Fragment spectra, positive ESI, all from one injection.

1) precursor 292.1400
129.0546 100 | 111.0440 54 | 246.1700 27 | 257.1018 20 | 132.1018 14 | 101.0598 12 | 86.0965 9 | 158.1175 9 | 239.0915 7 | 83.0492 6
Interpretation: Likely formula C12H18O7 ([M+NH4]+, ion C12H22NO7+). Eluted at 4.9 min.

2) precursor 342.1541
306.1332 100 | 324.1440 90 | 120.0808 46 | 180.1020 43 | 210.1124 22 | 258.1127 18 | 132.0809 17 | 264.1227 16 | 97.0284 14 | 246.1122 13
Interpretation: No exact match. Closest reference: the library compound, O=CC(NC(Cc1ccccc1)C(=O)O)C(O)C(O)C(O)CO ([M+H]+ 328.1391), shifted by +14.0157 (+CH2). 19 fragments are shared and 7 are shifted. Ion C16H24NO7+, neutral C16H23NO7. Treat the relationship as a lead only. Eluted at 4.9 min.

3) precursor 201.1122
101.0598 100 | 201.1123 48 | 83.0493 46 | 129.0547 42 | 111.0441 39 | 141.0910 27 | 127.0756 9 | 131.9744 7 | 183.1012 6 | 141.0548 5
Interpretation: Ion formula C10H17O4+; adduct and structure open. Eluted at 4.8 min.

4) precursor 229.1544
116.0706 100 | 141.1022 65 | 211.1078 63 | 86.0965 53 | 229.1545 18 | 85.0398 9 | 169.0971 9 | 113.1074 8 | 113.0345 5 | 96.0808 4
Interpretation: Ion formula C11H21N2O3+; adduct and structure open. Eluted at 4.6 min.

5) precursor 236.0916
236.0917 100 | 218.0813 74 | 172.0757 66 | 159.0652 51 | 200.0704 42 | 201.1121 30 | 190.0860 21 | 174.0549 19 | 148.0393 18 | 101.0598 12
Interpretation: Likely formula C12H13NO4 ([M+H]+, ion C12H14NO4+). Eluted at 4.6 min.

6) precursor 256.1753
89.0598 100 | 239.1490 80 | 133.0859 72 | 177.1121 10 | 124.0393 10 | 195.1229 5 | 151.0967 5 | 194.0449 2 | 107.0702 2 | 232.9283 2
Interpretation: Best structure, with high confidence: pentaethylene glycol, OCCOCCOCCOCCOCCO (C10H22O6, [M+NH4]+). Eluted at 4.5 min.
Ranked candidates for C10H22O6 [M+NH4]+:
- pentaethylene glycol, OCCOCCOCCOCCOCCO 0.91
- not listed 0.09

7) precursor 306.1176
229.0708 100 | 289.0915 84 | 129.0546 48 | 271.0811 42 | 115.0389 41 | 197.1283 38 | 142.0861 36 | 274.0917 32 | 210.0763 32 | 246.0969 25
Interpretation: Best ion formula, uncertain: C12H20NO8+. Eluted at 4.7 min.

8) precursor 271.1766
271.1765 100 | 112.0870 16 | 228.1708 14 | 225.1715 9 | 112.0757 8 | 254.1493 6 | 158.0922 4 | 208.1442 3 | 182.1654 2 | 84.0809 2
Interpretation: Likely formula C12H22N4O3 ([M+H]+, ion C12H23N4O3+). Eluted at 4.7 min.

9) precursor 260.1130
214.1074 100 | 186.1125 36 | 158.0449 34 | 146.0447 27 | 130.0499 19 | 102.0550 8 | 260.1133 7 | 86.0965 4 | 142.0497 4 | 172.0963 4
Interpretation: Likely formula C11H17NO6 ([M+H]+, ion C11H18NO6+). Eluted at 4.9 min.
Ranked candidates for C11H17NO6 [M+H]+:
- CC(C)CC(C(=O)O)N1C(=O)COCC1C(=O)O (in silico) 0.06
- COC(=O)C1OC1C(=O)NC(CC(C)C)C(=O)O 0.04
- not listed 0.90

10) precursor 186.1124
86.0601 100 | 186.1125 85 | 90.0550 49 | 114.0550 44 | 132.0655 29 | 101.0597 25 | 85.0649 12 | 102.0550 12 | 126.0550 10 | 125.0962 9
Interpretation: Ion formula C9H16NO3+; adduct and structure open. Eluted at 4.8 min.

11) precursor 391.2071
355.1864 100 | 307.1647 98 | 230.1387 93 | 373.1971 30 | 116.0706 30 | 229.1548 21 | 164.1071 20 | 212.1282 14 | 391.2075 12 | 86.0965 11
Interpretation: Likely formula C17H30N2O8 ([M+H]+, ion C17H31N2O8+). Eluted at 4.5 min.
Ranked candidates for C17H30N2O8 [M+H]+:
- CC(C)CC(NCC(=O)C(O)C(O)C(O)CO)C(=O)N1CCCC1C(=O)O (in silico) 0.15
- not listed 0.85

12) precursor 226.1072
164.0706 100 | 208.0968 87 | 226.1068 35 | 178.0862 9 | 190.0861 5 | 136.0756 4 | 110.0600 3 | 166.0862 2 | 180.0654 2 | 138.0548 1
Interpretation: Likely formula C11H15NO4 ([M+H]+, ion C11H16NO4+). Eluted at 4.5 min.

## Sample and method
Organism: Serratia plymuthica
MS platform: Q-Exactive
Preparation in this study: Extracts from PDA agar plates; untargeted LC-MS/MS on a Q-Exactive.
Treatment: monoculture
Medium: PDA agar
Study: Fusarium - Serratia Interaction
Accession: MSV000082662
